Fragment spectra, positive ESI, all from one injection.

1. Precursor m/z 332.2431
dominant:
251.2003 [C16H27O2+ loss of CH7NO3], 201.1636 [C15H21+ loss of C2H13NO5], 219.1742 [C15H23O+ loss of C2H11NO4], 265.1797 [C16H25O3+ loss of CH9NO2], 95.0852 [C7H11+], 191.1063
intermediate:
139.0751 [C8H11O2+ loss of C9H23NO3], 251.1276, 81.0695 [C6H9+], 119.0852 [C9H11+], 109.1009 [C8H13+], 237.1846 [C15H25O2+ loss of C2H9NO3], 135.1166 [C10H15+ loss of C7H19NO5], 121.1008 [C9H13+], 153.0908 [C9H13O2+ loss of C8H21NO3], 247.1691 [C16H23O2+ loss of CH11NO3], 91.0539 [C7H7+], 283.1902 [C16H27O4+ loss of CH7NO], 137.0959 [C9H13O+ loss of C8H21NO4], 297.2056 [C17H29O4+ loss of H2O + NH3], 136.1119, 163.1114 [C11H15O+ loss of C6H19NO4], 123.1165 [C9H15+], 219.1013, 67.0540 [C5H7+], 223.1327, 133.1009 [C10H13+ loss of C7H21NO5], 83.0852 [C6H11+]
Which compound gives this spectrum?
Ion C17H34NO5+, likely [M+NH4]+ of C17H30O5; structure open. (p = 0.98). It comes off at 8.9 min.

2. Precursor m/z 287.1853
dominant:
241.1433 [C13H21O4+ loss of C2H6O], 153.1273 [C10H17O+ loss of C5H10O4], 205.1223 [C13H17O2+ loss of C2H10O3], 223.1327 [C13H19O3+ loss of C2H8O2]
intermediate:
227.1066, 177.1273 [C12H17O+ loss of C3H10O4], 227.1429, 97.0647 [C6H9O+ loss of C9H18O4], 159.1168 [C12H15+ loss of C3H12O5], 125.0597 [C7H9O2+ loss of C8H18O3], 199.1116 [C14H15O+ loss of CH12O4], 113.0596 [C6H9O2+ loss of C9H18O3], 135.1168 [C10H15+ loss of C5H12O5], 187.1117 [C13H15O+ loss of C2H12O4], 81.0698 [C6H9+], 145.1011 [C11H13+ loss of C4H14O5], 93.0698 [C7H9+ loss of C8H18O5], 169.1012 [C13H13+ loss of C2H14O5], 157.1011 [C12H13+ loss of C3H14O5], 213.1273, 171.1169 [C13H15+ loss of C2H12O5], 185.0960 [C13H13O+ loss of C2H14O4], 185.1325 [C14H17+ loss of CH10O5], 95.0854 [C7H11+ loss of C8H16O5], 213.0909, 107.0854 [C8H11+ loss of C7H16O5], 269.1536, 133.1011 [C10H13+ loss of C5H14O5]
What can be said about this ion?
Ion C15H27O5+, likely [M+H]+ of C15H26O5; structure open. (p = 0.95). It comes off at 9.0 min.

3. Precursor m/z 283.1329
dominant:
283.1327 [precursor], 265.1221 [C18H17O2+ loss of H2O]
intermediate:
223.1115 [C16H15O+ loss of C2H4O2], 223.1478, 209.1322 [C16H17+ loss of C2H2O3], 195.1165 [C15H15+ loss of C3H4O3], 181.1008 [C14H13+ loss of C4H6O3], 95.0851 [C7H11+ loss of C11H8O3], 237.1270 [C17H17O+ loss of CH2O2], 209.0957 [C15H13O+ loss of C3H6O2], 121.1008 [C9H13+ loss of C9H6O3], 81.0695 [C6H9+], 255.1377 [C17H19O2+ loss of CO], 145.1008 [C11H13+ loss of C7H6O3], 241.1218 [C16H17O2+ loss of C2H2O], 191.1063 [C12H15O2+ loss of C6H4O], 107.0852 [C8H11+ loss of C10H8O3], 109.1008 [C8H13+ loss of C10H6O3], 119.0852 [C9H11+ loss of C9H8O3]
minor:
93.0695 [C7H9+ loss of C11H10O3], 223.1327, 163.1113 [C11H15O+ loss of C7H4O2], 149.0957 [C10H13O+ loss of C8H6O2], 265.1584, 135.0800 [C9H11O+ loss of C9H8O2], 237.1633, 199.1113 [C14H15O+ loss of C4H4O2], 177.0907 [C11H13O2+ loss of C7H6O]
What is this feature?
Ion formula C18H19O3+; adduct and structure open. (p = 1.00). It comes off at 9.0 min.

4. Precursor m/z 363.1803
dominant:
363.1792 [precursor], 331.1537 [C19H23O5+ loss of CH4O], 285.1484 [C18H21O3+ loss of C2H6O3], 303.1588 [C18H23O4+ loss of C2H4O2]
intermediate:
271.1327 [C17H19O3+ loss of C3H8O3], 243.1377 [C16H19O2+ loss of C4H8O4], 229.1220 [C15H17O2+ loss of C5H10O4], 313.1433 [C19H21O4+ loss of CH6O2], 345.1692 [C20H25O5+ loss of H2O], 257.1170 [C16H17O3+ loss of C4H10O3], 331.1900, 225.1271 [C16H17O+ loss of C4H10O5], 345.2057, 289.1430 [C17H21O4+ loss of C3H6O2], 257.1533 [C17H21O2+ loss of C3H6O4], 163.0752 [C10H11O2+], 211.1115 [C15H15O+ loss of C5H12O5], 243.1013 [C15H15O3+ loss of C5H12O3], 253.1221 [C17H17O2+ loss of C3H10O4], 107.0853 [C8H11+], 215.1065 [C14H15O2+ loss of C6H12O4], 95.0853 [C7H11+], 123.0801 [C8H11O+], 187.1115 [C13H15O+ loss of C7H12O5], 145.1009 [C11H13+], 81.0696 [C6H9+], 317.1746 [C19H25O4+ loss of CH2O2], 299.1276 [C18H19O4+ loss of C2H8O2]
Which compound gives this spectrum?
Ion C20H27O6+, likely [M+H]+ of C20H26O6; structure open. (p = 0.80). It comes off at 8.9 min.

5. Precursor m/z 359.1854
dominant:
359.1851 [precursor]
intermediate:
299.1641 [C19H23O3+ loss of C2H4O2], 327.1591 [C20H23O4+ loss of CH4O], 173.0960 [C12H13O+ loss of C9H14O4], 341.1747 [C21H25O4+ loss of H2O], 281.1538 [C19H21O2+ loss of C2H6O3], 285.1485 [C18H21O3+ loss of C3H6O2], 299.1277 [C18H19O4+ loss of C3H8O], 239.1429 [C17H19O+ loss of C4H8O4], 225.1273 [C16H17O+ loss of C5H10O4], 313.1796 [C20H25O3+ loss of CH2O2], 211.1118 [C15H15O+ loss of C6H12O4], 215.1430 [C15H19O+ loss of C6H8O4], 267.1379 [C18H19O2+ loss of C3H8O3], 239.1063 [C16H15O2+ loss of C5H12O3], 183.1169 [C14H15+ loss of C7H12O5], 197.1324 [C15H17+ loss of C6H10O5], 253.1224 [C17H17O2+ loss of C4H10O3], 271.1693 [C18H23O2+ loss of C3H4O3], 211.1479 [C16H19+ loss of C5H8O5], 257.1537 [C17H21O2+ loss of C4H6O3], 147.0802 [C10H11O+], 81.0697 [C6H9+]
minor:
109.0646 [C7H9O+], 309.1488 [C20H21O3+ loss of CH6O2], 327.1227, 107.0853 [C8H11+], 121.1010 [C9H13+]
What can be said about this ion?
Ion formula C21H27O5+; adduct and structure open. (p = 1.00). It comes off at 8.9 min.

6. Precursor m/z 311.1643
dominant:
237.1273 [C17H17O+ loss of C3H6O2], 311.1642 [precursor]
intermediate:
279.1380 [C19H19O2+ loss of CH4O], 69.0696 [C5H9+], 95.0853 [C7H11+], 83.0852 [C6H11+], 81.0696 [C6H9+], 251.1431 [C18H19O+ loss of C2H4O2]
minor:
121.1010 [C9H13+ loss of C11H10O3], 67.0540 [C5H7+], 107.0854 [C8H11+], 209.1323 [C16H17+ loss of C4H6O3], 109.1010 [C8H13+], 97.1009 [C7H13+], 93.0696 [C7H9+], 135.1167 [C10H15+ loss of C10H8O3], 251.1069 [C17H15O2+ loss of C3H8O], 223.1115 [C16H15O+ loss of C4H8O2], 296.1406, 209.0960 [C15H13O+ loss of C5H10O2], 195.1166 [C15H15+ loss of C5H8O3], 123.0803 [C8H11O+ loss of C12H12O2], 293.1536 [C20H21O2+ loss of H2O], 119.0853 [C9H11+ loss of C11H12O3], 223.1480, 279.1586, 123.1165, 251.1641
What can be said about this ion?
Ion formula C20H23O3+; adduct and structure open. (p = 0.97). It comes off at 9.2 min.

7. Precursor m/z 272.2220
dominant:
240.1955 [C14H26NO2+ loss of CH4O]
intermediate:
95.0853 [C7H11+ loss of C8H19NO3], 177.1635 [C13H21+ loss of C2H9NO3], 194.1902 [C13H24N+ loss of C2H6O3], 121.1009 [C9H13+ loss of C6H17NO3], 69.0696 [C5H9+], 81.0696 [C6H9+ loss of C9H21NO3], 83.0852 [C6H11+ loss of C9H19NO3], 195.1742 [C13H23O+ loss of C2H7NO2], 97.1009 [C7H13+ loss of C8H17NO3]
minor:
107.0853 [C8H11+ loss of C7H19NO3], 109.1010 [C8H13+ loss of C7H17NO3], 135.1166 [C10H15+ loss of C5H15NO3], 67.0540 [C5H7+], 187.1479 [C14H19+ loss of CH11NO3], 212.2007 [C13H26NO+ loss of C2H4O2], 93.0696 [C7H9+ loss of C8H21NO3], 138.1275 [C9H16N+ loss of C6H14O3], 222.1852 [C14H24NO+ loss of CH6O2], 111.1166 [C8H15+ loss of C7H15NO3], 57.0698 [C4H9+], 97.0645 [C6H9O+ loss of C9H21NO2], 71.0853 [C5H11+], 111.0802 [C7H11O+ loss of C8H19NO2], 79.0539, 124.1119, 240.1669, 241.1797
Annotation?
Ion formula C15H30NO3+; adduct and structure open. (p = 1.00). It comes off at 9.1 min.

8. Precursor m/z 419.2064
dominant:
419.2053 [precursor]
intermediate:
387.1803 [C22H27O6+ loss of CH4O], 327.1588 [C20H23O4+ loss of C3H8O3], 341.1747 [C21H25O4+ loss of C2H6O3], 359.1853 [C21H27O5+ loss of C2H4O2], 401.1961 [C23H29O6+ loss of H2O], 281.1535 [C19H21O2+ loss of C4H10O5], 369.1697 [C22H25O5+ loss of CH6O2], 345.1695 [C20H25O5+ loss of C3H6O2], 299.1641 [C19H23O3+ loss of C4H8O4], 401.2326, 267.1377 [C18H19O2+ loss of C5H12O5], 285.1479 [C18H21O3+ loss of C5H10O4], 309.1479 [C20H21O3+ loss of C3H10O4], 313.1431 [C19H21O4+ loss of C4H10O3], 107.0852 [C8H11+], 369.2061, 313.1796 [C20H25O3+ loss of C3H6O4], 387.2159, 119.0853 [C9H11+], 161.0960 [C11H13O+], 355.1540 [C21H23O5+ loss of C2H8O2], 121.1010 [C9H13+], 295.1329, 355.1906 [C22H27O4+ loss of CH2O2 + H2O], 135.0801 [C9H11O+], 225.1270 [C16H17O+ loss of C7H14O6], 133.1009 [C10H13+]
Identity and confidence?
Ion formula C23H31O7+; adduct and structure open. (p = 0.99). It comes off at 9.1 min.

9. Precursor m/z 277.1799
dominant:
277.1797 [precursor], 203.1066 [C13H15O2+ loss of C4H10O], 217.1222 [C14H17O2+ loss of C3H8O], 95.0490 [C6H7O+ loss of C11H18O2]
intermediate:
109.0647 [C7H9O+ loss of C10H16O2], 157.1012 [C12H13+ loss of C5H12O3], 119.0854 [C9H11+ loss of C8H14O3], 259.1691 [C17H23O2+ loss of H2O], 123.0803 [C8H11O+ loss of C9H14O2], 81.0697 [C6H9+ loss of C11H16O3], 175.1116 [C12H15O+ loss of C5H10O2], 161.0960 [C11H13O+ loss of C6H12O2], 95.0854 [C7H11+ loss of C10H14O3], 93.0697 [C7H9+ loss of C10H16O3], 133.1011 [C10H13+ loss of C7H12O3], 107.0854 [C8H11+ loss of C9H14O3], 121.1010 [C9H13+ loss of C8H12O3], 105.0698 [C8H9+ loss of C9H16O3], 143.0854 [C11H11+ loss of C6H14O3], 185.0960, 217.0859, 245.1171, 171.1167 [C13H15+ loss of C4H10O3], 135.0804 [C9H11O+ loss of C8H14O2], 145.1011 [C11H13+ loss of C6H12O3], 121.0646 [C8H9O+ loss of C9H16O2], 189.1272 [C13H17O+ loss of C4H8O2], 217.1587 [C15H21O+ loss of C2H4O2]
Which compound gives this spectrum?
Ion formula C17H25O3+; adduct and structure open. (p = 1.00). It comes off at 9.0 min.

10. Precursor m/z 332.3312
dominant:
332.3309 [precursor], 91.0541 [C7H7+]
intermediate:
240.2683 [C16H34N+ loss of C7H8]
minor:
273.1483
Identity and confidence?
[M]+ of C23H42N: Benzyl-dimethyl-tetradecylammonium, CCCCCCCCCCCCCC[N+](C)(C)Cc1ccccc1, or an isomer much like it. (p = 0.91). It comes off at 9.1 min.
Possible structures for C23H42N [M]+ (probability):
  Benzyl-dimethyl-tetradecylammonium, CCCCCCCCCCCCCC[N+](C)(C)Cc1ccccc1: 0.91
  not listed: 0.09

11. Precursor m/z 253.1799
dominant:
253.1796 [precursor]
intermediate:
81.0696 [C6H9+ loss of C9H16O3], 95.0853 [C7H11+ loss of C8H14O3], 221.1533 [C14H21O2+ loss of CH4O], 93.0696 [C7H9+ loss of C8H16O3], 225.1846 [C14H25O2+ loss of CO], 123.0802 [C8H11O+ loss of C7H14O2], 133.1010 [C10H13+ loss of C5H12O3], 119.0852 [C9H11+ loss of C6H14O3], 175.1479 [C13H19+ loss of C2H6O3], 125.0595 [C7H9O2+ loss of C8H16O], 123.1165 [C9H15+ loss of C6H10O3], 67.0540 [C5H7+ loss of C10H18O3], 203.1428 [C14H19O+ loss of CH6O2], 105.0696 [C8H9+ loss of C7H16O3], 107.0853 [C8H11+ loss of C7H14O3], 121.1009 [C9H13+ loss of C6H12O3]
minor:
211.1691 [C13H23O2+ loss of C2H2O], 71.0489 [C4H7O+ loss of C11H18O2], 97.0645 [C6H9O+ loss of C9H16O2], 79.0539 [C6H7+ loss of C9H18O3], 109.1010 [C8H13+ loss of C7H12O3], 137.0959 [C9H13O+ loss of C6H12O2], 57.0334 [C3H5O+ loss of C12H20O2], 69.0696 [C5H9+ loss of C10H16O3], 91.0540 [C7H7+ loss of C8H18O3], 179.1063 [C11H15O2+ loss of C4H10O], 83.0852 [C6H11+ loss of C9H14O3]
Best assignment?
Ion formula C15H25O3+; adduct and structure open. (p = 1.00). It comes off at 9.1 min.

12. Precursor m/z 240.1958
dominant:
240.1955 [precursor], 95.0852 [C7H11+ loss of C7H15NO2], 194.1901 [C13H24N+ loss of CH2O2], 69.0696 [C5H9+ loss of C9H17NO2], 81.0696 [C6H9+ loss of C8H17NO2]
intermediate:
83.0852 [C6H11+ loss of C8H15NO2], 166.1306, 97.1009 [C7H13+ loss of C7H13NO2], 121.1009 [C9H13+ loss of C5H13NO2], 208.1413, 177.1635 [C13H21+ loss of CH5NO2], 55.0541 [C4H7+ loss of C10H19NO2], 124.0836, 67.0540 [C5H7+ loss of C9H19NO2], 93.0696 [C7H9+ loss of C7H17NO2], 180.1462, 123.0802 [C8H11O+ loss of C6H15NO], 109.1010 [C8H13+ loss of C6H13NO2], 57.0697 [C4H9+ loss of C10H17NO2], 138.1275 [C9H16N+ loss of C5H10O2], 107.0853 [C8H11+ loss of C6H15NO2], 79.0539 [C6H7+ loss of C8H19NO2], 212.2005 [C13H26NO+ loss of CO], 190.1305, 222.1566, 135.1166 [C10H15+ loss of C4H11NO2], 124.1118 [C8H14N+ loss of C6H12O2], 71.0489 [C4H7O+ loss of C10H19NO]
Which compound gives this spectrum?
Ion formula C14H26NO2+; adduct and structure open. (p = 0.99). It comes off at 9.1 min.

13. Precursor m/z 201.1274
dominant:
201.1272 [precursor], 186.1038 [C13H14O+•]
intermediate:
145.1011 [C11H13+ loss of C3H4O], 159.1168 [C12H15+ loss of C2H2O], 173.0960 [C12H13O+ loss of C2H4], 131.0854 [C10H11+ loss of C4H6O], 81.0697 [C6H9+ loss of C8H8O], 95.0854 [C7H11+ loss of C7H6O], 173.1323 [C13H17+ loss of CO], 159.0804 [C11H11O+ loss of C3H6], 105.0698 [C8H9+ loss of C6H8O], 119.0854 [C9H11+ loss of C5H6O], 155.0855 [C12H11+ loss of C2H6O], 117.0698 [C9H9+ loss of C5H8O], 91.0541 [C7H7+ loss of C7H10O], 143.0854 [C11H11+ loss of C3H6O], 157.1012 [C12H13+ loss of C2H4O]
minor:
137.1324, 55.0542 [C4H7+ loss of C10H10O], 145.0647 [C10H9O+ loss of C4H8], 129.0698 [C10H9+ loss of C4H8O], 142.0776 [C11H10+•], 183.1168 [C14H15+ loss of H2O], 107.0854 [C8H11+ loss of C6H6O], 79.0541 [C6H7+ loss of C8H10O], 67.0541 [C5H7+ loss of C9H10O], 158.0726 [C11H10O+•], 158.1089 [C12H14+•]
What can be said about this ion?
Ion formula C14H17O+; adduct and structure open. (p = 1.00). It comes off at 9.0 min.

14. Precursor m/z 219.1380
dominant:
173.1324 [C13H17+ loss of CH2O2], 219.1379 [precursor], 145.1012 [C11H13+ loss of C3H6O2], 131.0855 [C10H11+ loss of C4H8O2]
intermediate:
191.1430 [C13H19O+ loss of CO], 119.0855 [C9H11+ loss of C5H8O2], 105.0698 [C8H9+ loss of C6H10O2], 159.1168 [C12H15+ loss of C2H4O2], 121.1011 [C9H13+ loss of C5H6O2], 158.1090 [C12H14+•], 107.0855 [C8H11+ loss of C6H8O2]
minor:
93.0698 [C7H9+ loss of C7H10O2], 117.0698 [C9H9+ loss of C5H10O2], 159.0805 [C11H11O+ loss of C3H8O], 91.0542 [C7H7+ loss of C7H12O2], 133.1012 [C10H13+ loss of C4H6O2], 81.0698 [C6H9+ loss of C8H10O2], 67.0542 [C5H7+ loss of C9H12O2], 201.1273 [C14H17O+ loss of H2O], 135.1168 [C10H15+ loss of C4H4O2], 79.0541 [C6H7+ loss of C8H12O2], 144.0934, 177.0909 [C11H13O2+ loss of C3H6], 135.0804 [C9H11O+ loss of C5H8O], 147.1168 [C11H15+ loss of C3H4O2], 95.0854 [C7H11+ loss of C7H8O2], 143.0855 [C11H11+ loss of C3H8O2], 129.0699 [C10H9+ loss of C4H10O2]
Best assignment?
Ion formula C14H19O2+; adduct and structure open. (p = 1.00). It comes off at 9.2 min.

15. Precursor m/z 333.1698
dominant:
333.1680 [precursor], 273.1473 [C17H21O3+ loss of C2H4O2], 301.1421 [C18H21O4+ loss of CH4O]
intermediate:
213.1264 [C15H17O+ loss of C4H8O4], 241.1212 [C16H17O2+ loss of C3H8O3], 255.1367 [C17H19O2+ loss of C2H6O3], 199.1108 [C14H15O+ loss of C5H10O4], 171.1161 [C13H15+ loss of C6H10O5], 259.1316 [C16H19O3+ loss of C3H6O2], 157.1005 [C12H13+ loss of C7H12O5], 185.1317 [C14H17+ loss of C5H8O5], 315.1938, 273.1108 [C16H17O4+ loss of C3H8O], 315.1575, 119.0850 [C9H11+], 227.1419 [C16H19O+ loss of C3H6O4], 231.1369 [C15H19O2+ loss of C4H6O3], 107.0850 [C8H11+], 173.0953 [C12H13O+ loss of C7H12O4], 287.1628 [C18H23O3+ loss of CH2O2], 185.0952 [C13H13O+ loss of C6H12O4], 213.0900 [C14H13O2+ loss of C5H12O3], 273.1836, 145.1005 [C11H13+ loss of C8H12O5], 245.1526 [C16H21O2+ loss of C3H4O3], 227.1055 [C15H15O2+ loss of C4H10O3], 95.0850 [C7H11+], 195.1159 [C15H15+ loss of C4H10O5]
Identity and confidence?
Ion formula C19H25O5+; adduct and structure open. (p = 1.00). It comes off at 9.0 min.

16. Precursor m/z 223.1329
dominant:
223.1327 [precursor], 125.0597 [C7H9O2+ loss of C6H10O], 205.1222 [C13H17O2+ loss of H2O], 153.1273, 97.0647 [C6H9O+ loss of C7H10O2], 81.0698 [C6H9+ loss of C7H10O3], 177.1273 [C12H17O+ loss of CH2O2], 93.0698 [C7H9+ loss of C6H10O3]
intermediate:
187.1116 [C13H15O+ loss of 2 H2O], 113.0596 [C6H9O2+ loss of C7H10O], 83.0490 [C5H7O+ loss of C8H12O2], 163.1117 [C11H15O+ loss of C2H4O2], 159.1168, 55.0178, 135.1168 [C10H15+ loss of C3H4O3], 79.0541 [C6H7+ loss of C7H12O3], 111.0804 [C7H11O+ loss of C6H8O2], 107.0855 [C8H11+ loss of C5H8O3], 95.0854 [C7H11+ loss of C6H8O3], 143.0702, 67.0542 [C5H7+ loss of C8H12O3], 169.1011, 131.0855 [C10H11+ loss of C3H8O3], 145.1011 [C11H13+ loss of C2H6O3], 139.0753 [C8H11O2+ loss of C5H8O], 91.0542 [C7H7+ loss of C6H12O3], 117.0698 [C9H9+ loss of C4H10O3], 69.0698 [C5H9+ loss of C8H10O3]
What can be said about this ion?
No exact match. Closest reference: 2-(6-hydroxy-6-methyloctyl)-2H-furan-5-one, CCC(C)(O)CCCCCC1C=CC(=O)O1 ([M+H-H2O]+ 209.1536), shifted by +13.9793 (+O -H2). That gives C13H19O3+. Treat the relationship as a lead only. It comes off at 9.0 min.

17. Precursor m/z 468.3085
dominant:
184.0732 [C5H15NO4P+], 104.1067 [C5H14NO+]
intermediate:
185.0766, 105.1102, 451.3016
minor:
86.0962 [C5H12N+], 391.1907, 451.2466, 437.1956, 286.2462, 95.0852 [C7H11+], 95.0489, 109.0647, 83.0488, 437.2306, 107.0854, 165.0910, 163.0752, 133.1010, 451.2111, 109.1010, 123.0801, 161.0960, 93.0696, 187.1117, 124.9998, 193.0860, 149.0962
Best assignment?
Lipid: LPC 14:0 (C22H46NO7P, [M+H]+). It comes off at 9.1 min.

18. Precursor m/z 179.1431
dominant:
179.1428 [precursor], 161.1323 [C12H17+ loss of H2O], 119.0853 [C9H11+ loss of C3H8O], 95.0852 [C7H11+ loss of C5H8O]
intermediate:
93.0696 [C7H9+ loss of C5H10O], 81.0696 [C6H9+ loss of C6H10O], 105.0696 [C8H9+ loss of C4H10O], 133.1010 [C10H13+ loss of C2H6O], 91.0540 [C7H7+ loss of C5H12O], 135.1166 [C10H15+ loss of C2H4O], 79.0539 [C6H7+ loss of C6H12O], 67.0540 [C5H7+ loss of C7H12O], 123.0802 [C8H11O+ loss of C4H8], 107.0853 [C8H11+ loss of C4H8O], 97.0645 [C6H9O+ loss of C6H10], 109.0646 [C7H9O+ loss of C5H10], 95.0489 [C6H7O+ loss of C6H12], 121.1009 [C9H13+ loss of C3H6O], 137.0596, 137.0959 [C9H13O+ loss of C3H6], 83.0488 [C5H7O+ loss of C7H12], 57.0334 [C3H5O+ loss of C9H14], 55.0541 [C4H7+ loss of C8H12O]
minor:
109.1010 [C8H13+ loss of C4H6O], 69.0697 [C5H9+ loss of C7H10O], 161.0960, 151.1115 [C10H15O+ loss of C2H4], 111.0801 [C7H11O+ loss of C5H8]
Best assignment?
Ion formula C12H19O+; adduct and structure open. (p = 1.00). It comes off at 9.1 min.

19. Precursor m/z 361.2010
dominant:
361.2003 [precursor], 329.1742 [C20H25O4+ loss of CH4O], 280.1620
intermediate:
301.1793 [C19H25O3+ loss of C2H4O2], 301.1428 [C18H21O4+ loss of C3H8O], 252.1672, 287.1636 [C18H23O3+ loss of C3H6O2], 273.1115 [C16H17O4+ loss of C5H12O], 343.1898 [C21H27O4+ loss of H2O], 329.1377, 283.1689 [C19H23O2+ loss of C2H6O3], 241.1217 [C16H17O2+ loss of C5H12O3], 283.1324 [C18H19O3+ loss of C3H10O2], 269.1533 [C18H21O2+ loss of C3H8O3], 231.1012 [C14H15O3+ loss of C7H14O2], 311.1634 [C20H23O3+ loss of CH6O2], 227.1062 [C15H15O2+ loss of C6H14O3], 255.1374 [C17H19O2+ loss of C4H10O3], 269.1168, 315.1949 [C20H27O3+ loss of CH2O2], 227.1426 [C16H19O+ loss of C5H10O4], 343.1532, 153.0542 [C8H9O3+], 119.0852 [C9H11+], 199.1112 [C14H15O+ loss of C7H14O4], 107.0851 [C8H11+], 213.1271 [C15H17O+ loss of C6H12O4], 109.1008 [C8H13+]
Annotation?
Ion formula C21H29O5+; adduct and structure open. (p = 0.95). It comes off at 9.1 min.

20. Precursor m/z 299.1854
dominant:
249.1485 [C15H21O3+ loss of CH6O2], 207.1379 [C13H19O2+ loss of C3H8O3]
intermediate:
281.1748 [C16H25O4+ loss of H2O], 57.0698 [C4H9+], 165.0910 [C10H13O2+ loss of C6H14O3]
minor:
165.1274 [C11H17O+ loss of C5H10O4], 239.1429, 193.0859, 189.1273
Annotation?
Ion formula C16H27O5+; adduct and structure open. (p = 1.00). It comes off at 9.2 min.

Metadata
MS platform: Orbitrap Fusion Lumos
Preparation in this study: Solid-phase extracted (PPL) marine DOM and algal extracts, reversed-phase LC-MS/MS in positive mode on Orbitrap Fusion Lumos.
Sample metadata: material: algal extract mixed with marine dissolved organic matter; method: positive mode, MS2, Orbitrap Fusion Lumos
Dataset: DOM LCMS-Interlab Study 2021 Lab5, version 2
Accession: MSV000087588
